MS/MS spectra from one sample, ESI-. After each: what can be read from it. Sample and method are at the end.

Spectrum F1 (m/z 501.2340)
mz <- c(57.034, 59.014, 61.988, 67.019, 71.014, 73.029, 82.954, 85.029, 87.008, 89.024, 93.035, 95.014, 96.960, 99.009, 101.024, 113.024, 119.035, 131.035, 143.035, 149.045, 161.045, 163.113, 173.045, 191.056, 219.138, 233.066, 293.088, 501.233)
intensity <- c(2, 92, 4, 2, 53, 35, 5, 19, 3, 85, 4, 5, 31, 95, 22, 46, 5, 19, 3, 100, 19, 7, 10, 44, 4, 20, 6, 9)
ion <- c(NA, "C2H3O2-", NA, NA, "C3H3O2-", "C3H5O2-", NA, "C4H5O2-", NA, "C3H5O3-", "C6H5O-", "C5H3O2-", NA, "C4H3O3-", "C4H5O3-", "C5H5O3-", "C4H7O4-", "C5H7O4-", NA, "C5H9O5-", "C6H9O5-", "C11H15O-", "C7H9O5-", "C7H11O6-", NA, NA, "C11H17O9-", "precursor")
C24H37O11-; most likely C24H38O11 as [M-H]-. No structure assigned. Energy setting: 27.5.
Structure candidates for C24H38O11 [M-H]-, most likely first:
3-Oxo-alpha-ionol 9-[apiosyl-(1->6)-glucoside], CC1=CC(=O)CC(C)(C)C1C=CC(C)OC1OC(COC2OCC(O)(CO)C2O)C(O)C(O)C1O, p=9%
CC(=O)C=CC1=C(C)CC(OC2OC(COC3OCC(O)(CO)C3O)C(O)C(O)C2O)CC1(C)C, p=9%
something else, p=82%

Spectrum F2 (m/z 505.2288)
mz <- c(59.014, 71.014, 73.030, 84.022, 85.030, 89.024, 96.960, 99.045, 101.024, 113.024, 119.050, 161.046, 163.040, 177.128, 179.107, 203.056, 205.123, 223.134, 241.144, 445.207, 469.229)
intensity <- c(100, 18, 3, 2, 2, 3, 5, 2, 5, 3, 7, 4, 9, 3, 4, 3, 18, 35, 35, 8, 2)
ion <- c("C2H3O2-", "C3H3O2-", NA, NA, NA, NA, NA, NA, "C4H5O3-", NA, "C8H7O-", NA, "C9H7O3-", NA, NA, NA, "C13H17O2-", "C13H19O3-", "C13H21O4-", NA, NA)
The ion is C23H37O12-. Energy setting: 27.5.

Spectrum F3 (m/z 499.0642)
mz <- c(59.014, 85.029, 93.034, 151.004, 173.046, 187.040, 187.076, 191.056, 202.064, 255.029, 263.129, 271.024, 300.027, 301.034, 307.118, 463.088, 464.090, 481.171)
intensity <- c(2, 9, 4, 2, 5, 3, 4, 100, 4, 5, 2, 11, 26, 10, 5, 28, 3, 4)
ion <- c(NA, "C4H5O2-", "C6H5O-", NA, "C7H9O5-", NA, "C12H11O2-", "C7H11O6-", NA, NA, NA, NA, NA, "C9H14ClO9-", NA, NA, NA, NA)
Hyperoside, O=c1c(OC2OC(CO)C(O)C(O)C2O)c(-c2ccc(O)c(O)c2)oc2cc(O)cc(O)c12 or a close isomer (C21H20O12, [M+Cl]-). Energy setting: 27.5.
Structure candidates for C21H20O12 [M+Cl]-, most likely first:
Hyperoside, O=c1c(OC2OC(CO)C(O)C(O)C2O)c(-c2ccc(O)c(O)c2)oc2cc(O)cc(O)c12, p=6%
Isoquercitroside, O=c1c(OC2OC(C(O)CO)C(O)C2O)c(-c2ccc(O)c(O)c2)oc2cc(O)cc(O)c12, p=4%
something else, p=90%

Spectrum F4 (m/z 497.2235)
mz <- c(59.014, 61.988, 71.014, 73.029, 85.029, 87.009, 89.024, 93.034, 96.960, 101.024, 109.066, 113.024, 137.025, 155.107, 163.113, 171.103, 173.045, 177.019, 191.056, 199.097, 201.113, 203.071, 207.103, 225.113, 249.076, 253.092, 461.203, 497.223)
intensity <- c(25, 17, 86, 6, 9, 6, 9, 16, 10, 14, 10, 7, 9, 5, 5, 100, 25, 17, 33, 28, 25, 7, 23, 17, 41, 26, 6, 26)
ion <- c("C2H3O2-", NA, "C3H3O2-", "C3H5O2-", "C4H5O2-", "C3H3O3-", "C3H5O3-", "C6H5O-", NA, "C4H5O3-", "C7H9O-", "C5H5O3-", "C7H5O3-", "C9H15O2-", "C11H15O-", "C9H15O3-", "C7H9O5-", "C9H5O4-", "C7H11O6-", "C10H15O4-", "C10H17O4-", "C12H11O3-", "C12H15O3-", NA, NA, NA, "C21H33O11- (2 H2O lost)", "precursor")
The ion is C21H37O13-. Energy setting: 27.5.

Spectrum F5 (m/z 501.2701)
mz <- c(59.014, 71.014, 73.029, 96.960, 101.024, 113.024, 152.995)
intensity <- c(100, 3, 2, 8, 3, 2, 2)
No confident match or formula. Energy setting: 27.5.

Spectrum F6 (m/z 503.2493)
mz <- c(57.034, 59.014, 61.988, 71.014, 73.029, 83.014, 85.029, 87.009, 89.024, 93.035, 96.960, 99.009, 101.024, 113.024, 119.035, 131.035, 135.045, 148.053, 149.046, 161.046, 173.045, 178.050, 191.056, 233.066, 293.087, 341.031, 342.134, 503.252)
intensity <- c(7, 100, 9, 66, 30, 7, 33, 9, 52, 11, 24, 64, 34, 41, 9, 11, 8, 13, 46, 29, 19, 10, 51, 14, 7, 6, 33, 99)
ion <- c("C3H5O-", "C2H3O2-", NA, "C3H3O2-", "C3H5O2-", "C4H3O2-", "C4H5O2-", "C3H3O3-", "C3H5O3-", "C6H5O-", NA, "C4H3O3-", "C4H5O3-", "C5H5O3-", "C4H7O4-", "C5H7O4-", "C8H7O2-", "C9H8O2-•", "C5H9O5-", "C6H9O5-", "C7H9O5-", NA, "C7H11O6-", NA, NA, NA, NA, "precursor")
C24H39O11-; most likely C24H40O11 as [M-H]-. No structure assigned. Energy setting: 27.5.

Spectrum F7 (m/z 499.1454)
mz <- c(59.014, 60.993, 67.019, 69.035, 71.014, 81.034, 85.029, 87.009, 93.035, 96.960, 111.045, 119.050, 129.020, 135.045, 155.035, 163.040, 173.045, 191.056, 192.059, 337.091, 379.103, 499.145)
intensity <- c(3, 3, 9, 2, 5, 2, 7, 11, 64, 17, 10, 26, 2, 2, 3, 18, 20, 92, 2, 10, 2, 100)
ion <- c(NA, NA, "C4H3O-", NA, "C3H3O2-", NA, "C4H5O2-", "C3H3O3-", "C6H5O-", NA, "C6H7O2-", "C8H7O-", NA, NA, NA, "C9H7O3-", "C7H9O5-", "C7H11O6-", NA, NA, NA, "precursor")
C22H27O13-; most likely C22H28O13 as [M-H]-. No structure assigned. Energy setting: 27.5.

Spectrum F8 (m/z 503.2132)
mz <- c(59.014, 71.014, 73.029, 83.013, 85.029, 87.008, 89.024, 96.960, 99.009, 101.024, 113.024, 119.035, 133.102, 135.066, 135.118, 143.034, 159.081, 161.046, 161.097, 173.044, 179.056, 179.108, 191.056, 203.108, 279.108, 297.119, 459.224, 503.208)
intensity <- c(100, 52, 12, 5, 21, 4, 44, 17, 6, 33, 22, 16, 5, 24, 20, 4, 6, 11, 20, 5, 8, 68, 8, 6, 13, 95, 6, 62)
No annotation. Energy setting: 27.5.

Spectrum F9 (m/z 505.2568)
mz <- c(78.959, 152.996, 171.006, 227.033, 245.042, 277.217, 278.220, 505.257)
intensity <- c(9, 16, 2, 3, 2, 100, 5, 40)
ion <- c("O3P-", "C3H6O5P-", NA, NA, NA, NA, NA, "precursor")
Level 3: LPG 18:3 | C24H43O9P | [M-H]-. Energy setting: 27.5.

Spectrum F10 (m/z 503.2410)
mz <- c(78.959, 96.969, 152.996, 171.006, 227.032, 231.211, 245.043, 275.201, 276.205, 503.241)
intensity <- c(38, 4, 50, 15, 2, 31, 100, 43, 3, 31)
ion <- c("O3P-", NA, "C3H6O5P-", "C3H8O6P-", NA, NA, NA, NA, NA, "precursor")
[M-H]- of LPG 18:4, C24H41O9P (rule-based lipid annotation). Energy setting: 27.5.

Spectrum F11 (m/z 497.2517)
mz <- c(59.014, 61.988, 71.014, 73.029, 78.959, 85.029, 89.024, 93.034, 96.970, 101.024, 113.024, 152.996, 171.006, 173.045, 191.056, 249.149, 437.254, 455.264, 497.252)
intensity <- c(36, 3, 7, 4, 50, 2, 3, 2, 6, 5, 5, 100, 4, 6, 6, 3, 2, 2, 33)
ion <- c("C2H3O2-", NA, "C3H3O2-", "C3H5O2-", "O3P-", NA, NA, NA, "H2O4P-", "C4H5O3-", "C5H5O3-", "C3H6O5P-", "C3H8O6P-", "C7H9O5-", "C7H11O6-", NA, NA, NA, "precursor")
C22H42O10P-; most likely C22H43O10P as [M-H]-. No structure assigned. Likely class: Glycerophospholipids. Energy setting: 27.5.

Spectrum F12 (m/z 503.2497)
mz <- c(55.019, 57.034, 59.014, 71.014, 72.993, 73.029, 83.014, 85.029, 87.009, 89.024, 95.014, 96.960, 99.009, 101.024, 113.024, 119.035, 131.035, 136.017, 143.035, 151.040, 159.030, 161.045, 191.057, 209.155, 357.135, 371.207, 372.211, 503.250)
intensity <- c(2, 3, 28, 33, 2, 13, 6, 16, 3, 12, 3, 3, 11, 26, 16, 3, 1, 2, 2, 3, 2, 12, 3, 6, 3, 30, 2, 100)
ion <- c("C3H3O-", "C3H5O-", "C2H3O2-", "C3H3O2-", "C2HO3-", "C3H5O2-", "C4H3O2-", "C4H5O2-", "C3H3O3-", "C3H5O3-", "C5H3O2-", NA, "C4H3O3-", "C4H5O3-", "C5H5O3-", "C4H7O4-", "C5H7O4-", NA, "C6H7O4-", "C8H7O3-", "C6H7O5-", "C6H9O5-", "C7H11O6-", "C13H21O2-", NA, NA, NA, "precursor")
C24H39O11-; most likely C24H40O11 as [M-H]-. No structure assigned. Energy setting: 27.5.

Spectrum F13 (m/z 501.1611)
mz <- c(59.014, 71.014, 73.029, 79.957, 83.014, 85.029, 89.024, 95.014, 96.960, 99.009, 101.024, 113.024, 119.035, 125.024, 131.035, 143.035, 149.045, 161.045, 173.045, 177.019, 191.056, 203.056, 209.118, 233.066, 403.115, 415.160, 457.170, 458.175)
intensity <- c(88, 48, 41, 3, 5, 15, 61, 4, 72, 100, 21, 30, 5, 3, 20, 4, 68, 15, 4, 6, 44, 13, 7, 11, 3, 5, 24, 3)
ion <- c("C2H3O2-", "C3H3O2-", "C3H5O2-", NA, "C4H3O2-", "C4H5O2-", "C3H5O3-", "C5H3O2-", NA, "C4H3O3-", "C4H5O3-", "C5H5O3-", "C4H7O4-", NA, "C5H7O4-", NA, "C5H9O5-", "C6H9O5-", NA, "C9H5O4-", "C7H11O6-", "C8H11O6-", "C12H17O3-", NA, NA, NA, NA, NA)
C22H29O13-; most likely C22H30O13 as [M-H]-. No structure assigned. Energy setting: 27.5.

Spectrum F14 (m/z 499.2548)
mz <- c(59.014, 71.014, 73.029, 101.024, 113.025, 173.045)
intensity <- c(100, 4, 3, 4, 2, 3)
ion <- c("C2H3O2-", NA, NA, "C4H5O3-", NA, NA)
Best formula C25H40O10 as [M-H]-; not identified further. Energy setting: 27.5.

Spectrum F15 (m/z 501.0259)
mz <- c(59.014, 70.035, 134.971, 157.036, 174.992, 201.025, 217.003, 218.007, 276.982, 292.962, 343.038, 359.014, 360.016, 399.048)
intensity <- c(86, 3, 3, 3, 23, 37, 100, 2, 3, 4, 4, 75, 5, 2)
Unassigned. Energy setting: 27.5.

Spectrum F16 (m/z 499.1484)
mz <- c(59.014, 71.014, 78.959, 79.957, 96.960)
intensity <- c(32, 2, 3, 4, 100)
No annotation. Energy setting: 27.5.

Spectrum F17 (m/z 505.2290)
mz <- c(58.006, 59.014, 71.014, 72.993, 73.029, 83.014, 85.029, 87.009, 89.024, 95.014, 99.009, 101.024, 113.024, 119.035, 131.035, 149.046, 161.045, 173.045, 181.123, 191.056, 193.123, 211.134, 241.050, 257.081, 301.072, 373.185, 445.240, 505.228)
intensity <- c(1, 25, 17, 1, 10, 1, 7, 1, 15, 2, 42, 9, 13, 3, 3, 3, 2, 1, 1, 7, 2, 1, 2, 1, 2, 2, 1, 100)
ion <- c(NA, "C2H3O2-", "C3H3O2-", NA, "C3H5O2-", NA, "C4H5O2-", NA, "C3H5O3-", "C5H3O2-", "C4H3O3-", "C4H5O3-", "C5H5O3-", "C4H7O4-", "C5H7O4-", "C5H9O5-", "C6H9O5-", NA, NA, "C7H11O6-", "C12H17O2-", NA, NA, NA, NA, NA, NA, "precursor")
C23H37O12-; most likely C23H38O12 as [M-H]-. No structure assigned. Energy setting: 27.5.

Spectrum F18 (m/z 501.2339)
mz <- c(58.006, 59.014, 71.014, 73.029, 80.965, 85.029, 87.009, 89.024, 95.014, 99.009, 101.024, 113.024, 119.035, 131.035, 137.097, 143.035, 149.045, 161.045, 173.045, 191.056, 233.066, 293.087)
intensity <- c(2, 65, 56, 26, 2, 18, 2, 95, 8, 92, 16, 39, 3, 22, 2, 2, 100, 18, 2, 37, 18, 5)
ion <- c(NA, "C2H3O2-", "C3H3O2-", "C3H5O2-", NA, "C4H5O2-", NA, "C3H5O3-", "C5H3O2-", "C4H3O3-", "C4H5O3-", "C5H5O3-", NA, "C5H7O4-", NA, NA, "C5H9O5-", "C6H9O5-", NA, "C7H11O6-", "C9H13O7-", NA)
C24H37O11-; most likely C24H38O11 as [M-H]-. No structure assigned. Energy setting: 27.5.
Structure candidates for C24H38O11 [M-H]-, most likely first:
3-Oxo-alpha-ionol 9-[apiosyl-(1->6)-glucoside], CC1=CC(=O)CC(C)(C)C1C=CC(C)OC1OC(COC2OCC(O)(CO)C2O)C(O)C(O)C1O, p=9%
CC(=O)C=CC1=C(C)CC(OC2OC(COC3OCC(O)(CO)C3O)C(O)C(O)C2O)CC1(C)C, p=9%
something else, p=82%

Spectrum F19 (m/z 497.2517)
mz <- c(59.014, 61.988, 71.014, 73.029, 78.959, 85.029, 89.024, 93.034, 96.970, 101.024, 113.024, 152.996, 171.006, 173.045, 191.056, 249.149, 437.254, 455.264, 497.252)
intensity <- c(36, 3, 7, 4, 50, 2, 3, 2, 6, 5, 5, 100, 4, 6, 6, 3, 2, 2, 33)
ion <- c("C2H3O2-", NA, "C3H3O2-", "C3H5O2-", "O3P-", NA, NA, NA, "H2O4P-", "C4H5O3-", "C5H5O3-", "C3H6O5P-", "C3H8O6P-", "C7H9O5-", "C7H11O6-", NA, NA, NA, "precursor")
C22H42O10P-; most likely C22H43O10P as [M-H]-. No structure assigned. Likely class: Glycerophospholipids. Energy setting: 27.5.

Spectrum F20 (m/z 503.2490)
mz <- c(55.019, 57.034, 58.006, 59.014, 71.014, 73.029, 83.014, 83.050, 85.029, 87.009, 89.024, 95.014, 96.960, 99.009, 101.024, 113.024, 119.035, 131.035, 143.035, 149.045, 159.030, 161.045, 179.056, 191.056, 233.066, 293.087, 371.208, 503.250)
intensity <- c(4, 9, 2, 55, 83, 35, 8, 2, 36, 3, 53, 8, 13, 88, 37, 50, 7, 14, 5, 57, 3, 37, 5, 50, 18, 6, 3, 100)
ion <- c("C3H3O-", "C3H5O-", NA, "C2H3O2-", "C3H3O2-", "C3H5O2-", "C4H3O2-", NA, "C4H5O2-", "C3H3O3-", "C3H5O3-", "C5H3O2-", NA, "C4H3O3-", "C4H5O3-", "C5H5O3-", "C4H7O4-", "C5H7O4-", "C6H7O4-", "C5H9O5-", "C6H7O5-", "C6H9O5-", NA, "C7H11O6-", "C9H13O7-", NA, "C19H31O7-", "precursor")
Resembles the [M-H]- spectrum of a known compound (CC1(C)C2CC=C(COC3OC(COC4OCC(O)(CO)C4O)C(O)C(O)C3O)C1C2, m/z 445.2079); the precursor differs by +C3H6O. Formula C24H40O11, [M-H]-. Treat the relationship as a lead only. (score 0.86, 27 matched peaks). Energy setting: 27.5.

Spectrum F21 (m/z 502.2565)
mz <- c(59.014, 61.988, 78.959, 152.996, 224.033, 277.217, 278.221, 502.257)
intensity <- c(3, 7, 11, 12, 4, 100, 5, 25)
Not annotated. Energy setting: 27.5.

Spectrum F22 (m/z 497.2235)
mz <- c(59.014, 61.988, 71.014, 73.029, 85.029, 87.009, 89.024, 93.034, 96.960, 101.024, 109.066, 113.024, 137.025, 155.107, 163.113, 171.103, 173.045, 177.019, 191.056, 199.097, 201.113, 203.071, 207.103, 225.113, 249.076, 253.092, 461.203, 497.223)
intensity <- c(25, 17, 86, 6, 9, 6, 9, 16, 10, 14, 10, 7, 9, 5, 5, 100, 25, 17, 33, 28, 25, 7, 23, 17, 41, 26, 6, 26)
ion <- c("C2H3O2-", NA, "C3H3O2-", "C3H5O2-", "C4H5O2-", "C3H3O3-", "C3H5O3-", "C6H5O-", NA, "C4H5O3-", "C7H9O-", "C5H5O3-", "C7H5O3-", "C9H15O2-", "C11H15O-", "C9H15O3-", "C7H9O5-", "C9H5O4-", "C7H11O6-", "C10H15O4-", "C10H17O4-", "C12H11O3-", "C12H15O3-", NA, NA, NA, "C21H33O11- (2 H2O lost)", "precursor")
The ion is C21H37O13-. Energy setting: 27.5.

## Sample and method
Organism listed for the study: Calystegia hederacea
Instrument: Q Exactive
Data set: Reference metabolome of Calystegia hederacea, several tissues, redundant spectra removed
